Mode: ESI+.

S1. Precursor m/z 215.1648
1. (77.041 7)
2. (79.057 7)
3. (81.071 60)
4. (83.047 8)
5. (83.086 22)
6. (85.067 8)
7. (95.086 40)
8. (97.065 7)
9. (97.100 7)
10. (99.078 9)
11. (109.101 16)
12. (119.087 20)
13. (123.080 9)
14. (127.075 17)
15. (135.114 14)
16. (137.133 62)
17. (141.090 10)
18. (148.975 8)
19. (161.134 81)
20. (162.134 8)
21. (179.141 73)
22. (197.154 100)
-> Ion C12H23O3+, likely [M+H]+ of C12H22O3; structure open. Eluted at 3.8 min.
Peak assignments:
- 197.154 C12H21O2+ (loss of H2O)
- 161.134 C12H17+ (loss of 3 H2O)
- 141.090 C8H13O2+ (loss of C4H10O)
- 137.133 C10H17+ (loss of C2H6O3)
- 127.075 C7H11O2+ (loss of C5H12O)
- 119.087 C9H11+ (loss of C3H12O3)
- 109.101 C8H13+
- 97.100 C7H13+
- 97.065 C6H9O+
- 95.086 C7H11+
- 83.086 C6H11+
- 81.071 C6H9+

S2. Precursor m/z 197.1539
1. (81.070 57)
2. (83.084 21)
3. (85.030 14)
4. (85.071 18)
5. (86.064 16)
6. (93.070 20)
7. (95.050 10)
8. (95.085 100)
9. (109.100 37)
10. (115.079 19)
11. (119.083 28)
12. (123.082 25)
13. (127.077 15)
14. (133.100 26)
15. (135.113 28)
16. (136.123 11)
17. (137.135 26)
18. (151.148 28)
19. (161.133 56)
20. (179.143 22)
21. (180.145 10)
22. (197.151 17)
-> Composition C12H21O2+; not identified further. Eluted at 3.9 min.
Peak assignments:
- 179.143 C12H19O+ (loss of H2O)
- 161.133 C12H17+ (loss of 2 H2O)
- 151.148 C11H19+ (loss of CH2O2)
- 137.135 C10H17+ (loss of C2H4O2)
- 133.100 C10H13+ (loss of C2H8O2)
- 127.077 C7H11O2+ (loss of C5H10)
- 123.082 C8H11O+ (loss of C4H10O)
- 109.100 C8H13+ (loss of C4H8O2)
- 95.085 C7H11+
- 95.050 C6H7O+
- 93.070 C7H9+
- 85.030 C4H5O2+
- 83.084 C6H11+
- 81.070 C6H9+

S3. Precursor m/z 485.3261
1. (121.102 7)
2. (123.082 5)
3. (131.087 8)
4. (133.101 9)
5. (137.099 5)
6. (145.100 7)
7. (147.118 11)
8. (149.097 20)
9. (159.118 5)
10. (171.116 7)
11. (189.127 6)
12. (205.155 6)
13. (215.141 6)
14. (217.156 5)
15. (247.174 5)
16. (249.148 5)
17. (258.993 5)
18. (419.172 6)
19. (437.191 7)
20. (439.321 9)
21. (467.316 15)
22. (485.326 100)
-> Composition C30H45O5+; not identified further. Eluted at 3.9 min.
Peak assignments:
- 485.326 C30H45O5+ precursor
- 467.316 C30H43O4+ (loss of H2O)
- 439.321 C29H43O3+ (loss of CH2O2)
- 249.148 C15H21O3+
- 189.127 C13H17O+
- 171.116 C13H15+
- 159.118 C12H15+
- 149.097 C10H13O+
- 147.118 C11H15+
- 145.100 C11H13+
- 133.101 C10H13+
- 131.087 C10H11+
- 123.082 C8H11O+
- 121.102 C9H13+

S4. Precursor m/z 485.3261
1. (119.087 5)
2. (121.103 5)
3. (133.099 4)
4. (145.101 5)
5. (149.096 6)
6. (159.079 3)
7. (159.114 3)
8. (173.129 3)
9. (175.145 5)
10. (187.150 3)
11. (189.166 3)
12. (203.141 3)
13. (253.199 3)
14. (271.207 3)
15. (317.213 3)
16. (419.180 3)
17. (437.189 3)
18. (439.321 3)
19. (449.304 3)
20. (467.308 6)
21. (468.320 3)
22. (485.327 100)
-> Composition C30H45O5+; not identified further. Eluted at 3.9 min.
Peak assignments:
- 485.327 C30H45O5+ precursor
- 449.304 C30H41O3+ (loss of 2 H2O)
- 439.321 C29H43O3+ (loss of CH2O2)
- 317.213 C20H29O3+
- 271.207 C19H27O+
- 203.141 C14H19O+
- 187.150 C14H19+
- 149.096 C10H13O+
- 145.101 C11H13+
- 133.099 C10H13+
- 121.103 C9H13+
- 119.087 C9H11+

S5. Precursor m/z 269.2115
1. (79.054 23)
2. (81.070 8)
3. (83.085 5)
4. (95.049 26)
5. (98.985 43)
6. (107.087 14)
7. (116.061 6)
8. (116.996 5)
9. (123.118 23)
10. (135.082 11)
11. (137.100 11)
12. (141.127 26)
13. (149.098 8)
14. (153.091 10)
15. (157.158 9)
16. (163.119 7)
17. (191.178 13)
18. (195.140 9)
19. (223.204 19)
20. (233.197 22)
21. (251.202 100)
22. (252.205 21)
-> Composition C16H29O3+; not identified further. Eluted at 3.9 min.
Peak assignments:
- 251.202 C16H27O2+ (loss of H2O)
- 223.204 C15H27O+ (loss of CH2O2)
- 195.140 C12H19O2+ (loss of C4H10O)
- 191.178 C14H23+ (loss of C2H6O3)
- 157.158 C10H21O+
- 153.091 C9H13O2+
- 141.127 C9H17O+
- 135.082 C9H11O+
- 123.118 C9H15+
- 107.087 C8H11+
- 95.049 C6H7O+
- 83.085 C6H11+
- 81.070 C6H9+
- 79.054 C6H7+

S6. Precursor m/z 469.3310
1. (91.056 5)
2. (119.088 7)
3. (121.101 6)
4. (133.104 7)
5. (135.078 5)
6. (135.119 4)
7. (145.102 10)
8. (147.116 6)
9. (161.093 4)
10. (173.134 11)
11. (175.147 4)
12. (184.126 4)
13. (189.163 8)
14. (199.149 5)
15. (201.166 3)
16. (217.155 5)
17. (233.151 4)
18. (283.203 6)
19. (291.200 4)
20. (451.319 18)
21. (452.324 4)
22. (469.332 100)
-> Composition C30H45O4+; not identified further. Eluted at 3.9 min.
Peak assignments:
- 469.332 C30H45O4+ precursor
- 451.319 C30H43O3+ (loss of H2O)
- 283.203 C20H27O+
- 199.149 C15H19+
- 189.163 C14H21+
- 175.147 C13H19+
- 173.134 C13H17+
- 147.116 C11H15+
- 145.102 C11H13+
- 135.119 C10H15+
- 121.101 C9H13+
- 91.056 C7H7+

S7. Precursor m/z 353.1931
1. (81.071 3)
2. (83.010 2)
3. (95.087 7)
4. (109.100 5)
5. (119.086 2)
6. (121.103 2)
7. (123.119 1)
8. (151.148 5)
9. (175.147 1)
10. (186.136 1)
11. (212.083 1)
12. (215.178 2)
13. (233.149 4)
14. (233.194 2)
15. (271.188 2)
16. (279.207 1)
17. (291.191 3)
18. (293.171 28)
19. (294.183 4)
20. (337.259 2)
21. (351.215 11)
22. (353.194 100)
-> Ion C17H30NaO6+, likely [M+Na]+ of C17H30O6; structure open. Eluted at 4.0 min.
Peak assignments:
- 353.194 C17H30NaO6+ precursor
- 293.171 C15H26NaO4+ (loss of C2H4O2)
- 291.191 C16H28NaO3+ (loss of CH2O3)
- 233.149 C13H22NaO2+
- 151.148 C11H19+
- 123.119 C9H15+
- 121.103 C9H13+
- 119.086 C9H11+
- 95.087 C7H11+
- 83.010 C2H4NaO2+
- 81.071 C6H9+
Structure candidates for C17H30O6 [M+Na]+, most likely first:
- 11% (3,7-diacetyloxy-2,8-dimethylnonan-5-yl) acetate, CC(=O)OC(CC(OC(C)=O)C(C)C)CC(OC(C)=O)C(C)C
- 11% 2,2-bis(acetyloxymethyl)nonyl acetate, CCCCCCCC(COC(C)=O)(COC(C)=O)COC(C)=O
- 78% none of these

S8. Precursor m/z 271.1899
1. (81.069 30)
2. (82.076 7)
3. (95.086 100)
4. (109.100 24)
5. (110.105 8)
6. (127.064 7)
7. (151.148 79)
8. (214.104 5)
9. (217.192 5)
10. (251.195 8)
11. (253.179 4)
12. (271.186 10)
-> Ion C15H27O4+, likely [M+H]+ of C15H26O4; structure open. Eluted at 4.0 min.
Peak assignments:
- 151.148 C11H19+
- 109.100 C8H13+
- 95.086 C7H11+
- 81.069 C6H9+

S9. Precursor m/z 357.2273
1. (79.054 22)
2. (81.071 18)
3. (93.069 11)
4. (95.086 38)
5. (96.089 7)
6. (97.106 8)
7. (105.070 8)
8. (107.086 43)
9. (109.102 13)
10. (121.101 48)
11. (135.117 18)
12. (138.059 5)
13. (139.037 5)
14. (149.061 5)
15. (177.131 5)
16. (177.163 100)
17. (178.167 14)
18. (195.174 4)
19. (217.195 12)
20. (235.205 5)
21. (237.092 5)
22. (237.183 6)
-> Ion C19H33O6+, likely [M+H]+ of C19H32O6; structure open. Eluted at 4.1 min.
Peak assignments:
- 237.183 C15H25O2+
- 235.205 C16H27O+
- 217.195 C16H25+
- 195.174 C13H23O+
- 177.163 C13H21+
- 149.061 C9H9O2+
- 139.037 C7H7O3+
- 135.117 C10H15+
- 121.101 C9H13+
- 109.102 C8H13+
- 107.086 C8H11+
- 105.070 C8H9+
- 95.086 C7H11+
- 93.069 C7H9+
- 81.071 C6H9+
- 79.054 C6H7+

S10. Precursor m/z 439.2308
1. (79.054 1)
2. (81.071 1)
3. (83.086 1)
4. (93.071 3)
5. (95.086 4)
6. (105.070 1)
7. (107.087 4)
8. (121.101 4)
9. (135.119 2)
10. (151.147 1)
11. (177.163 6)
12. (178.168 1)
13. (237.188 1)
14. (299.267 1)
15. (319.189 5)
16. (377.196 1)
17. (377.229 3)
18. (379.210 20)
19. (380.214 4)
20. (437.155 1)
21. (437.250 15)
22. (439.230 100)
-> Ion C21H36NaO8+, likely [M+Na]+ of C21H36O8; structure open. Likely class: Carboxylic acids and derivatives. Eluted at 4.1 min.
Peak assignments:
- 439.230 C21H36NaO8+ precursor
- 379.210 C19H32NaO6+ (loss of C2H4O2)
- 377.229 C20H34NaO5+ (loss of CH2O3)
- 237.188 C15H25O2+
- 135.119 C10H15+
- 121.101 C9H13+
- 107.087 C8H11+
- 105.070 C8H9+
- 95.086 C7H11+
- 93.071 C7H9+
- 83.086 C6H11+
- 81.071 C6H9+
- 79.054 C6H7+

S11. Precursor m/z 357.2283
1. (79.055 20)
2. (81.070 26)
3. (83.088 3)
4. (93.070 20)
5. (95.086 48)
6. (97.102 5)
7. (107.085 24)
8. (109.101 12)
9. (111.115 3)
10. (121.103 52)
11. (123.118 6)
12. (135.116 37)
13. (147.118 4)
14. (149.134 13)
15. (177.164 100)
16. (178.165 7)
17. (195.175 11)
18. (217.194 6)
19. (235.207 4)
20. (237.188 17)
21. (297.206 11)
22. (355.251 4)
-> Ion C19H33O6+, likely [M+H]+ of C19H32O6; structure open. Eluted at 4.1 min.
Peak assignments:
- 297.206 C17H29O4+ (loss of C2H4O2)
- 237.188 C15H25O2+
- 217.194 C16H25+
- 195.175 C13H23O+
- 177.164 C13H21+
- 149.134 C11H17+
- 147.118 C11H15+
- 135.116 C10H15+
- 123.118 C9H15+
- 121.103 C9H13+
- 109.101 C8H13+
- 107.085 C8H11+
- 97.102 C7H13+
- 95.086 C7H11+
- 93.070 C7H9+
- 81.070 C6H9+
- 79.055 C6H7+

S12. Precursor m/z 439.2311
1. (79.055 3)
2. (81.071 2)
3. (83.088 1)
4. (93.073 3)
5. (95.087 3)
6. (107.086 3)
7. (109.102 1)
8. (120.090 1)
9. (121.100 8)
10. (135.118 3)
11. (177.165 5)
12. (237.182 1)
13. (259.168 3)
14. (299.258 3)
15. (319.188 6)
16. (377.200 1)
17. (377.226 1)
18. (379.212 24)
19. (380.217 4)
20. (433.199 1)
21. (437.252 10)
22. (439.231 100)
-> Ion C21H36NaO8+, likely [M+Na]+ of C21H36O8; structure open. Likely class: Carboxylic acids and derivatives. Eluted at 4.1 min.
Peak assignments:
- 439.231 C21H36NaO8+ precursor
- 377.226 C20H34NaO5+ (loss of CH2O3)
- 299.258 C18H35O3+
- 259.168 C15H24NaO2+
- 237.182 C13H26NaO2+
- 177.165 C13H21+
- 135.118 C10H15+
- 109.102 C8H13+
- 107.086 C8H11+
- 95.087 C7H11+
- 81.071 C6H9+
- 79.055 C6H7+

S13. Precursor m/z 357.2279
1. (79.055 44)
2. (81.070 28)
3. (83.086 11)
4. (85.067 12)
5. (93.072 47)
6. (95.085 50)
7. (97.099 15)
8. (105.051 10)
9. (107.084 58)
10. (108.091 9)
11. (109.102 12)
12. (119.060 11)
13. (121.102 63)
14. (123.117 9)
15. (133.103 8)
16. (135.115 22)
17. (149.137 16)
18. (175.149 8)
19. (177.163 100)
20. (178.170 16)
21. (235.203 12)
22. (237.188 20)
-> Ion C19H33O6+, likely [M+H]+ of C19H32O6; structure open. Eluted at 4.1 min.
Peak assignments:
- 237.188 C15H25O2+
- 235.203 C16H27O+
- 177.163 C13H21+
- 175.149 C13H19+
- 123.117 C9H15+
- 121.102 C9H13+
- 109.102 C8H13+
- 107.084 C8H11+
- 95.085 C7H11+
- 93.072 C7H9+
- 83.086 C6H11+
- 81.070 C6H9+
- 79.055 C6H7+

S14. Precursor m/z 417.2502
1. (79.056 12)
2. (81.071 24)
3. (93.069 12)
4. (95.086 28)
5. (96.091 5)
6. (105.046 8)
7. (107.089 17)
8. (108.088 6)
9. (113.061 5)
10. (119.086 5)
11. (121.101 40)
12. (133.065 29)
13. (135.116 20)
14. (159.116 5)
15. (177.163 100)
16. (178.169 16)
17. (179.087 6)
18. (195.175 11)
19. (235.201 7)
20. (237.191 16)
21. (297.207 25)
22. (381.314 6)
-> Ion C21H37O8+, likely [M+H]+ of C21H36O8; structure open. Eluted at 4.1 min.
Peak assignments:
- 297.207 C17H29O4+
- 195.175 C13H23O+
- 179.087 C14H11+
- 177.163 C13H21+
- 159.116 C12H15+
- 135.116 C10H15+
- 133.065 C9H9O+
- 121.101 C9H13+
- 119.086 C9H11+
- 113.061 C6H9O2+
- 95.086 C7H11+
- 93.069 C7H9+
- 81.071 C6H9+
- 79.056 C6H7+

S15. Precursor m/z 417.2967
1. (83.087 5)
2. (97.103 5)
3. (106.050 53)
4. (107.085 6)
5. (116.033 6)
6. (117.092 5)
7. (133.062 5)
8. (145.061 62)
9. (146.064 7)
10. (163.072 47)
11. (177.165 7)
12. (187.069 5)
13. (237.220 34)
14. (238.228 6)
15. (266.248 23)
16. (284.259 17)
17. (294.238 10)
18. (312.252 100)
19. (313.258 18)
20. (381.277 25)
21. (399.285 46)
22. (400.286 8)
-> Ion C21H41N2O6+, likely [M+H]+ of C21H40N2O6; structure open. Likely class: Carboxylic acids and derivatives. Eluted at 4.3 min.
Peak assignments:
- 399.285 C21H39N2O5+ (loss of H2O)
- 381.277 C21H37N2O4+ (loss of 2 H2O)
- 312.252 C18H34NO3+
- 284.259 C17H34NO2+
- 266.248 C17H32NO+
- 237.220 C16H29O+
- 187.069 C7H11N2O4+
- 177.165 C13H21+
- 163.072 C5H11N2O4+
- 145.061 C5H9N2O3+
- 133.062 C4H9N2O3+
- 117.092 C6H13O2+
- 116.033 C4H6NO3+
- 107.085 C8H11+
- 106.050 C3H8NO3+
- 97.103 C7H13+
- 83.087 C6H11+
Structure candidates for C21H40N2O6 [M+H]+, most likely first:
- 20% CCCCCCCCCCCCCC(O)CC(=O)NCC(=O)NC(CO)C(=O)O (in silico)
- 4% CC(C)CCCCCCCCCCC(O)CC(=O)NCC(=O)NC(CO)C(=O)O (in silico)
- 76% none of these

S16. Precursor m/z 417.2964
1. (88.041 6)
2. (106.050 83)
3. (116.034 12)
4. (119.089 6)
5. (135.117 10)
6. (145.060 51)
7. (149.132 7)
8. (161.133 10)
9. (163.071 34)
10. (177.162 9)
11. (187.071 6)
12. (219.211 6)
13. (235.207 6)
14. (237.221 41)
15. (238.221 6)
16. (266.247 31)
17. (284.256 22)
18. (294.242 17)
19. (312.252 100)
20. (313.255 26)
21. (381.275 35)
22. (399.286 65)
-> Ion C21H41N2O6+, likely [M+H]+ of C21H40N2O6; structure open. Likely class: Carboxylic acids and derivatives. Eluted at 4.3 min.
Peak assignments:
- 399.286 C21H39N2O5+ (loss of H2O)
- 381.275 C21H37N2O4+ (loss of 2 H2O)
- 312.252 C18H34NO3+
- 294.242 C18H32NO2+
- 284.256 C17H34NO2+
- 266.247 C17H32NO+
- 237.221 C16H29O+
- 235.207 C16H27O+
- 219.211 C16H27+
- 187.071 C7H11N2O4+
- 177.162 C8H21N2O2+
- 163.071 C5H11N2O4+
- 161.133 C12H17+
- 149.132 C11H17+
- 145.060 C5H9N2O3+
- 135.117 C10H15+
- 116.034 C4H6NO3+
- 106.050 C3H8NO3+
- 88.041 C3H6NO2+
Structure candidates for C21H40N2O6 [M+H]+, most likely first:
- 20% CCCCCCCCCCCCCC(O)CC(=O)NCC(=O)NC(CO)C(=O)O (in silico)
- 4% CC(C)CCCCCCCCCCC(O)CC(=O)NCC(=O)NC(CO)C(=O)O (in silico)
- 76% none of these

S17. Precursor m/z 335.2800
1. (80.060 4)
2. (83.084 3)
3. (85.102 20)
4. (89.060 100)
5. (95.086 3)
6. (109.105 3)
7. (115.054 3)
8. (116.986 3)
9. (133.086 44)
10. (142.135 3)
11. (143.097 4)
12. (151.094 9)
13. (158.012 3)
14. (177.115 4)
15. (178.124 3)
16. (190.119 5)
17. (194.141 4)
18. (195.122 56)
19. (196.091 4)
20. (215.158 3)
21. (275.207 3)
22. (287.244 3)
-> Ion C18H39O5+, likely [M+H]+ of C18H38O5; structure open. Likely class: Organooxygen compounds. Eluted at 4.3 min.
Peak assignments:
- 195.122 C8H19O5+
- 85.102 C6H13+
Structure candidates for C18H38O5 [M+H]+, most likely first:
- 44% 2-[2-[2-(2-decoxyethoxy)ethoxy]ethoxy]ethanol, CCCCCCCCCCOCCOCCOCCOCCO
- 4% 2-[2-[2-[2-(8-methylnonoxy)ethoxy]ethoxy]ethoxy]ethanol, CC(C)CCCCCCCOCCOCCOCCOCCO
- 3% 2-[2-[2-[2-(3-methylnonoxy)ethoxy]ethoxy]ethoxy]ethanol, CCCCCCC(C)CCOCCOCCOCCOCCO
- 49% none of these

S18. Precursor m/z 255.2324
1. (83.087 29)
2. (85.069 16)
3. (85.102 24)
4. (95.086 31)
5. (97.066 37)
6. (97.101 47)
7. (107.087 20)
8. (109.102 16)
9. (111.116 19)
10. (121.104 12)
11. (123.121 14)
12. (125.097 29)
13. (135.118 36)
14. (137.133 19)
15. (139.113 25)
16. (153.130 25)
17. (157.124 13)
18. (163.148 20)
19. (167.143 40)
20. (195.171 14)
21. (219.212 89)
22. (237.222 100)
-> Composition C16H31O2+; not identified further. Eluted at 4.4 min.
Peak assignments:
- 237.222 C16H29O+ (loss of H2O)
- 219.212 C16H27+ (loss of 2 H2O)
- 167.143 C11H19O+ (loss of C5H12O)
- 157.124 C9H17O2+ (loss of C7H14)
- 139.113 C9H15O+
- 137.133 C10H17+
- 135.118 C10H15+
- 125.097 C8H13O+
- 111.116 C8H15+
- 109.102 C8H13+
- 107.087 C8H11+
- 97.101 C7H13+
- 97.066 C6H9O+
- 95.086 C7H11+
- 85.102 C6H13+
- 83.087 C6H11+

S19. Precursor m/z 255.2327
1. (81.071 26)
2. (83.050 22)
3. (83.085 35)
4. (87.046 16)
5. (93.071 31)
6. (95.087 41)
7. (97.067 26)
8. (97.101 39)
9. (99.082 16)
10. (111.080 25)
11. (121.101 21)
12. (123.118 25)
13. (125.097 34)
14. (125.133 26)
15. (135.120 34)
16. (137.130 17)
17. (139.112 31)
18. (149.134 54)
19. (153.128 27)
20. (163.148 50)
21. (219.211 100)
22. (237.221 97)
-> Composition C16H31O2+; not identified further. Eluted at 4.4 min.
Peak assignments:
- 237.221 C16H29O+ (loss of H2O)
- 219.211 C16H27+ (loss of 2 H2O)
- 153.128 C10H17O+
- 139.112 C9H15O+
- 125.133 C9H17+
- 125.097 C8H13O+
- 123.118 C9H15+
- 121.101 C9H13+
- 111.080 C7H11O+
- 99.082 C6H11O+
- 97.101 C7H13+
- 97.067 C6H9O+
- 95.087 C7H11+
- 93.071 C7H9+
- 83.085 C6H11+
- 83.050 C5H7O+
- 81.071 C6H9+

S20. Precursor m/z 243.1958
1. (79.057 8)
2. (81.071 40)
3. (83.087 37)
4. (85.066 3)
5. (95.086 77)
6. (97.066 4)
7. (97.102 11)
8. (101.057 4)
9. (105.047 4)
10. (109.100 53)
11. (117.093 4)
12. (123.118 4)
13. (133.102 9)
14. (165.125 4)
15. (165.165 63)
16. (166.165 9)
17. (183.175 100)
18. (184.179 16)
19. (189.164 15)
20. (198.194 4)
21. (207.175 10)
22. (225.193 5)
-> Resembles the [M+H]+ spectrum of FA 12:1;O (m/z 215.1642); the precursor differs by +C2H4. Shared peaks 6, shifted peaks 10. Formula C14H26O3, [M+H]+. Most simply C2H4 more (chain two carbons longer, or two methyls), position undetermined. The formula is firmer than the structure. Eluted at 4.4 min.
Peak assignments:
- 207.175 C14H23O+ (loss of 2 H2O)
- 189.164 C14H21+ (loss of 3 H2O)
- 183.175 C12H23O+ (loss of C2H4O2)
- 165.165 C12H21+ (loss of C2H6O3)
- 133.102 C10H13+
- 123.118 C9H15+
- 109.100 C8H13+
- 97.102 C7H13+
- 97.066 C6H9O+
- 95.086 C7H11+
- 85.066 C5H9O+
- 83.087 C6H11+
- 81.071 C6H9+

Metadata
Sample origin: Homo sapiens
MS platform: maXis
This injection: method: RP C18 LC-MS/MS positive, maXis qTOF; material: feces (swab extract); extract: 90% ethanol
Project: AMG 500 antibiotics 09222016
Keywords: Fecal, American Gut, antibiotic
